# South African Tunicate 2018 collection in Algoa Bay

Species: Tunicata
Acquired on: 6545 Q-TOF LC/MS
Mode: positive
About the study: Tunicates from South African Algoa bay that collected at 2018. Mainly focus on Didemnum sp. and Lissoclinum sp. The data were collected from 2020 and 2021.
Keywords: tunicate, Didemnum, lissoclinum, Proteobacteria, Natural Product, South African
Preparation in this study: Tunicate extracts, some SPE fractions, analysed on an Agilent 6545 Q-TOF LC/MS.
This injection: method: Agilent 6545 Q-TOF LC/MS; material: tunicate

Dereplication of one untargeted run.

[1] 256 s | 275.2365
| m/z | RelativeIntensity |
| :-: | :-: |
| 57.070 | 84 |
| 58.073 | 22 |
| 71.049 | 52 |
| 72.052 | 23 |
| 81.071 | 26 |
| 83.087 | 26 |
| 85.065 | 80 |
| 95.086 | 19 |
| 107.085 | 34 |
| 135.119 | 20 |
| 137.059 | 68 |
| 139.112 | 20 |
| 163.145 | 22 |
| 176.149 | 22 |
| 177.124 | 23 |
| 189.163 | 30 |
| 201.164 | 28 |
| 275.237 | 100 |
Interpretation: Ion formula C19H31O+; adduct and structure open.
Peak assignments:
57.070 = C4H9+
71.049 = C4H7O+
81.071 = C6H9+
85.065 = C5H9O+
95.086 = C7H11+
107.085 = C8H11+
139.112 = C9H15O+
189.163 = C14H21+ loss of C5H10O
201.164 = C15H21+ loss of C4H10O
275.237 = C19H31O+ precursor
Candidates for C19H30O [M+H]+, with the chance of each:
CC12CCC3C(CCC4CC=CCC43C)C1CCC2O (13%)
CC12C=C(O)CC1C1CCC3CCCCC3(C)C1CC2 (4%)
CC1C(C=O)=CCC2C1CCC1C(C)(C)CCCC21C (4%)
other (79%)

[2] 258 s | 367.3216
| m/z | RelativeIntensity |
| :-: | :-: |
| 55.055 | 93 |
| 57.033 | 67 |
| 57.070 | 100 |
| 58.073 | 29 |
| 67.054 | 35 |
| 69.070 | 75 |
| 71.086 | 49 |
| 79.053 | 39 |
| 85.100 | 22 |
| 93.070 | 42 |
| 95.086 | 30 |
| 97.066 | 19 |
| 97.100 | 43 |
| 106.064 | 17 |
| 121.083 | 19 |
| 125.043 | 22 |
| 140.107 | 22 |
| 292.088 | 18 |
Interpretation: Ion formula C23H43O3+; adduct and structure open.
Peak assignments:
55.055 = C4H7+
57.033 = C3H5O+
57.070 = C4H9+
67.054 = C5H7+
69.070 = C5H9+
71.086 = C5H11+
85.100 = C6H13+
93.070 = C7H9+
95.086 = C7H11+

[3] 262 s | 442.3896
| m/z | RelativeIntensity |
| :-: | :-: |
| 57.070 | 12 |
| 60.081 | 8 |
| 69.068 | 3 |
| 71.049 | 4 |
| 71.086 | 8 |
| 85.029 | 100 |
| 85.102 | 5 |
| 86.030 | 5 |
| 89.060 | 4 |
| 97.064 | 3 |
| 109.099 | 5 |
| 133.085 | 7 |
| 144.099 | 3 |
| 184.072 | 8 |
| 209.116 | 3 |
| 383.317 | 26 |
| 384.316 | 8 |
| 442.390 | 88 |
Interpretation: [M+H]+ of CAR 19:0, C26H51NO4 (rule-based lipid annotation). The spectrum gives chain length, not branching or attachment site.
Peak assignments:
57.070 = C4H9+
60.081 = C3H10N+
71.086 = C5H11+
85.029 = C4H5O2+
383.317 = C23H43O4+ loss of C3H9N
442.390 = C26H52NO4+ precursor

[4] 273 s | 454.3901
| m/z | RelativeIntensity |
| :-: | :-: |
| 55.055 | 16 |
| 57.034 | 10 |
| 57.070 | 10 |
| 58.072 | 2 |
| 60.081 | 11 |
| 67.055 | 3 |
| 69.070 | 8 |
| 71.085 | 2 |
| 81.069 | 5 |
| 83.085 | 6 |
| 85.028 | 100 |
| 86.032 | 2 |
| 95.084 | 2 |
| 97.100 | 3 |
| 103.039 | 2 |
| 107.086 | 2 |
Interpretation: Ion formula C27H52NO4+; adduct and structure open.
Peak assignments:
55.055 = C4H7+
57.034 = C3H5O+
57.070 = C4H9+
60.081 = C3H10N+
69.070 = C5H9+
81.069 = C6H9+
83.085 = C6H11+
85.028 = C4H5O2+

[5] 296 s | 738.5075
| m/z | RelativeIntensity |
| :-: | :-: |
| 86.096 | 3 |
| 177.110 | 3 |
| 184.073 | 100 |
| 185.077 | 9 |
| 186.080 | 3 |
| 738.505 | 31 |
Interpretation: Ion formula C41H73NO8P+; adduct and structure open. Class: Glycerophospholipids.
Peak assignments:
184.073 = C5H15NO4P+
738.505 = C41H73NO8P+ precursor

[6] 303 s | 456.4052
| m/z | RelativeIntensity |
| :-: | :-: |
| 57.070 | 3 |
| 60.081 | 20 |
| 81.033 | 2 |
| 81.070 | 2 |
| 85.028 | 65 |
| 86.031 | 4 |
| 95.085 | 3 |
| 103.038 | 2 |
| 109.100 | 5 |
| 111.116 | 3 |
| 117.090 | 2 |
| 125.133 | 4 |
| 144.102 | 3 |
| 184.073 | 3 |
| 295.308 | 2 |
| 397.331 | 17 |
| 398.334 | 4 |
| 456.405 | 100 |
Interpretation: Lipid: CAR 20:0 (C27H53NO4, [M+H]+).
Peak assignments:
57.070 = C4H9+
60.081 = C3H10N+
85.028 = C4H5O2+
95.085 = C7H11+
144.102 = C7H14NO2+
397.331 = C24H45O4+ loss of C3H9N
456.405 = C27H54NO4+ precursor

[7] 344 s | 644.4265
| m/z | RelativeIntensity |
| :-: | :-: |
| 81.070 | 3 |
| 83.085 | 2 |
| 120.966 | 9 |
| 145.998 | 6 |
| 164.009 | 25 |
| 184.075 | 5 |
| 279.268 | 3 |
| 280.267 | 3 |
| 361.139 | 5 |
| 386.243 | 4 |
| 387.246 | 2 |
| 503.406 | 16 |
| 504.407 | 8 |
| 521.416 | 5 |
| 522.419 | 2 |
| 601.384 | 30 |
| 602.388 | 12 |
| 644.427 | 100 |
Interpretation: Ion formula C32H64NNaO8P+; adduct and structure open. Class: Glycerophospholipids.
Peak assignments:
81.070 = C6H9+
83.085 = C6H11+
145.998 = C2H6NNaO3P+
164.009 = C2H8NNaO4P+
184.075 = C12H10NO+
279.268 = C19H35O+
361.139 = C14H27NaO7P+
386.243 = C18H38NNaO4P+
503.406 = C30H56NaO4+
521.416 = C30H58NaO5+
601.384 = C30H59NaO8P+ loss of C2H5N
644.427 = C32H64NNaO8P+ precursor

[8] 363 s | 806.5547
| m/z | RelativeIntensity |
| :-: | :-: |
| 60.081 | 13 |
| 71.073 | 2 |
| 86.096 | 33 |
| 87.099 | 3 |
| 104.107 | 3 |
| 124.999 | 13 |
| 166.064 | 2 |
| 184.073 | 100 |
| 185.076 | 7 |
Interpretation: Ion formula C42H81NO11P+; adduct and structure open. Class: Glycerophospholipids.
Peak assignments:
60.081 = C3H10N+
86.096 = C5H12N+
124.999 = C2H6O4P+
184.073 = C5H15NO4P+

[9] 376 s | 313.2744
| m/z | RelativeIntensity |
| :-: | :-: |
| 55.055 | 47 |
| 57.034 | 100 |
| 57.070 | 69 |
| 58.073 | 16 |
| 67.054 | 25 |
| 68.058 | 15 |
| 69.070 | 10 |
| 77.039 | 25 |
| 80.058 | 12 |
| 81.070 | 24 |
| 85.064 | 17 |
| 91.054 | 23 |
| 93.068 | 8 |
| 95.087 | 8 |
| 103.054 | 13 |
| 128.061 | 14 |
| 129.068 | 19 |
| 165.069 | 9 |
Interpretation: Ion formula C19H37O3+; adduct and structure open.
Peak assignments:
55.055 = C4H7+
57.034 = C3H5O+
57.070 = C4H9+
67.054 = C5H7+
69.070 = C5H9+
77.039 = C6H5+
81.070 = C6H9+
85.064 = C5H9O+
91.054 = C7H7+
103.054 = C8H7+
Candidates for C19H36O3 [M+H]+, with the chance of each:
Glycidyl Palmitate, CCCCCCCCCCCCCCCC(=O)OCC1CO1 (9%)
other (91%)

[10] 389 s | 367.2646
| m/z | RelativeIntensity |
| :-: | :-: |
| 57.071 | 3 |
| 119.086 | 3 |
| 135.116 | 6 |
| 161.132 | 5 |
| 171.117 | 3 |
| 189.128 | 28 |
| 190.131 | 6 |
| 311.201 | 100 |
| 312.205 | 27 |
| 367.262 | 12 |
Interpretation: Ion formula C25H35O2+; adduct and structure open.
Peak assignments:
135.116 = C10H15+
161.132 = C12H17+
189.128 = C13H17O+
311.201 = C21H27O2+ loss of C4H8
367.262 = C25H35O2+ precursor

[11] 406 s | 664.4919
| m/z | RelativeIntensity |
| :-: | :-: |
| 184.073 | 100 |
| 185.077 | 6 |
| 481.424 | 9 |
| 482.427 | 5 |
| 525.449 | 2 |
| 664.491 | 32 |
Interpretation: phosphatidylcholine; PC 27:0; C35H70NO8P; [M+H]+.
Peak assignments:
184.073 = C5H15NO4P+
481.424 = C30H57O4+
664.491 = C35H71NO8P+ precursor

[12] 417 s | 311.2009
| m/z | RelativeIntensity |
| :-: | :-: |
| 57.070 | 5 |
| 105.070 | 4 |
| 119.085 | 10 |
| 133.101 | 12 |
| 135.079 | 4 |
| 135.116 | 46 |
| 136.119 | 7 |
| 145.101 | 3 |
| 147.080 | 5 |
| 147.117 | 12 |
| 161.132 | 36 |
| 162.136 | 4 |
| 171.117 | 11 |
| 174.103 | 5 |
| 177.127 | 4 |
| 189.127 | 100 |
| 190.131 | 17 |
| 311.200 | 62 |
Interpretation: Ion C21H27O2+, likely [M+H]+ of C21H26O2; structure open.
Peak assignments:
57.070 = C4H9+
105.070 = C8H9+
119.085 = C9H11+
133.101 = C10H13+
135.116 = C10H15+
147.080 = C10H11O+
147.117 = C11H15+
161.132 = C12H17+
171.117 = C13H15+
189.127 = C13H17O+
311.200 = C21H27O2+ precursor

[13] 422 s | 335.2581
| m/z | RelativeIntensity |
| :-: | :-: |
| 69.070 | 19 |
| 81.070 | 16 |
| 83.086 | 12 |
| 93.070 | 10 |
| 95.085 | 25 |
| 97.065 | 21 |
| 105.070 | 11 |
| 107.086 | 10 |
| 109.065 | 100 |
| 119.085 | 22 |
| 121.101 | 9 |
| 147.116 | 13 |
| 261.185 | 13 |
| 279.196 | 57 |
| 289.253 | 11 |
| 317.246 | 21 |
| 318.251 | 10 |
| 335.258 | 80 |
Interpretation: Ion formula C21H35O3+; adduct and structure open.
Peak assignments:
69.070 = C5H9+
81.070 = C6H9+
83.086 = C6H11+
93.070 = C7H9+
95.085 = C7H11+
97.065 = C6H9O+
105.070 = C8H9+
107.086 = C8H11+
109.065 = C7H9O+
119.085 = C9H11+
121.101 = C9H13+
147.116 = C11H15+
261.185 = C17H25O2+ loss of C4H10O
279.196 = C17H27O3+ loss of C4H8
289.253 = C20H33O+ loss of CH2O2
317.246 = C21H33O2+ loss of H2O
335.258 = C21H35O3+ precursor

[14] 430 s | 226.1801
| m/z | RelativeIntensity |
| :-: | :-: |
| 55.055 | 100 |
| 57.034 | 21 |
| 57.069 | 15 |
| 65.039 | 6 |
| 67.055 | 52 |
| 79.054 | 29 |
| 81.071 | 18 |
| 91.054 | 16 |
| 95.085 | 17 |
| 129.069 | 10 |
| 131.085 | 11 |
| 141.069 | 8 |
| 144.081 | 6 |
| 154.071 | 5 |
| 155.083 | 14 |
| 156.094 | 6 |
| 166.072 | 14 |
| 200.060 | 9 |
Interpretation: Ion formula C13H24NO2+; adduct and structure open.
Peak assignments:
55.055 = C4H7+
57.034 = C3H5O+
57.069 = C4H9+
65.039 = C5H5+
67.055 = C5H7+
79.054 = C6H7+
91.054 = C7H7+
95.085 = C7H11+
131.085 = C10H11+ loss of C3H13NO2

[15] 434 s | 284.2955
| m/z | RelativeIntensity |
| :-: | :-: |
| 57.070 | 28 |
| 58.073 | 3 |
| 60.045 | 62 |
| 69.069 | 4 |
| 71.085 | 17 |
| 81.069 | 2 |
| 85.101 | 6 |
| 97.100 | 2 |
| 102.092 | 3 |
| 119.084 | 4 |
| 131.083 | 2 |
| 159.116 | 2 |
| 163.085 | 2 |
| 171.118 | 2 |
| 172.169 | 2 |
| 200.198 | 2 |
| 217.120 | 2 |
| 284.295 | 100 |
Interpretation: Ion C18H38NO+, likely [M+H]+ of C18H37NO; structure open.
Peak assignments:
57.070 = C4H9+
60.045 = C2H6NO+
69.069 = C5H9+
71.085 = C5H11+
85.101 = C6H13+
102.092 = C5H12NO+
284.295 = C18H38NO+ precursor
Candidates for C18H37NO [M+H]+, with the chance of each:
N-hexadecylacetamide, CCCCCCCCCCCCCCCCNC(C)=O (40%)
other (60%)

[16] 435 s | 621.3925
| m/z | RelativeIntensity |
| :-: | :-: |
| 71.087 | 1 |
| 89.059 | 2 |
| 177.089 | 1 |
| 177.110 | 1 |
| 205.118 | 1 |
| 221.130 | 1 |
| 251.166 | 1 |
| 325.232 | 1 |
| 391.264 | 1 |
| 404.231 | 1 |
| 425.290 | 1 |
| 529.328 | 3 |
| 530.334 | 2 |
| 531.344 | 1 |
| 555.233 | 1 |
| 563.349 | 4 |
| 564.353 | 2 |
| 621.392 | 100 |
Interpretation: No annotation.

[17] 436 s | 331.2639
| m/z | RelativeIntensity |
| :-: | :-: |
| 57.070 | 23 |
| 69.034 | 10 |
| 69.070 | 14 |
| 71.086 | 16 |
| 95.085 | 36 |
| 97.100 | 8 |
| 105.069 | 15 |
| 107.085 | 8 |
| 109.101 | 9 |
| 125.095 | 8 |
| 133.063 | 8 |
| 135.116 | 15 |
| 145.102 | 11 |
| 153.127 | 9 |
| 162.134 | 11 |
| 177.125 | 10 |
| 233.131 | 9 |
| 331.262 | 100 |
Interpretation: Ion formula C22H35O2+; adduct and structure open.
Peak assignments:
57.070 = C4H9+
69.034 = C4H5O+
69.070 = C5H9+
71.086 = C5H11+
95.085 = C7H11+
107.085 = C8H11+
109.101 = C8H13+
135.116 = C10H15+
153.127 = C10H17O+
331.262 = C22H35O2+ precursor

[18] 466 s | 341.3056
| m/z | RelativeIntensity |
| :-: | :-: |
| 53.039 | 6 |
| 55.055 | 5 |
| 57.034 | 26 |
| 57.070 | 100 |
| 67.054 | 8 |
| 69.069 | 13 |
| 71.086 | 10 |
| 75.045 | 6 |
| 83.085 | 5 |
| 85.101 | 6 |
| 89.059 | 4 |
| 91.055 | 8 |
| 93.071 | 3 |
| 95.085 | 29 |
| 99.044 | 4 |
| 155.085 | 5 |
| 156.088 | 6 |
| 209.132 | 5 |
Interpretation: Ion formula C21H41O3+; adduct and structure open.
Peak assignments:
53.039 = C4H5+
55.055 = C4H7+
57.034 = C3H5O+
57.070 = C4H9+
67.054 = C5H7+
69.069 = C5H9+
71.086 = C5H11+
75.045 = C3H7O2+
83.085 = C6H11+
85.101 = C6H13+
91.055 = C7H7+
95.085 = C7H11+
99.044 = C5H7O2+

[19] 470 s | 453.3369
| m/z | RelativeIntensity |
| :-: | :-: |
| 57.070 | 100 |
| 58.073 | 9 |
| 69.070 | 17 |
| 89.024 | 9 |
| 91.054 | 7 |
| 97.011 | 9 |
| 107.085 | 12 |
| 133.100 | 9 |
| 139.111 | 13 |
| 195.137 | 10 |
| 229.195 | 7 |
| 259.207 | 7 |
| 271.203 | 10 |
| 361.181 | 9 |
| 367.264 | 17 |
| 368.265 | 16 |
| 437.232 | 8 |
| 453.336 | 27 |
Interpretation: Ion formula C30H45O3+; adduct and structure open.
Peak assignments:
57.070 = C4H9+
69.070 = C5H9+
89.024 = C3H5O3+
91.054 = C7H7+
107.085 = C8H11+
139.111 = C9H15O+
195.137 = C12H19O2+
229.195 = C17H25+
259.207 = C18H27O+
367.264 = C25H35O2+ loss of C5H10O
453.336 = C30H45O3+ precursor

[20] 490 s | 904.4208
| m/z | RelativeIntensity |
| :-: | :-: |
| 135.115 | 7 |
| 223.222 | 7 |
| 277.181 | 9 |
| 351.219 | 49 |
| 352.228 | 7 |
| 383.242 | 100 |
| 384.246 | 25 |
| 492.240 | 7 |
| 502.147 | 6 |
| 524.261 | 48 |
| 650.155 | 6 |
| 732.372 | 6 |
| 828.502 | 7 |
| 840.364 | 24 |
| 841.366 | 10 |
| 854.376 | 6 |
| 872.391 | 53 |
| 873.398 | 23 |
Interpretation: Unknown.
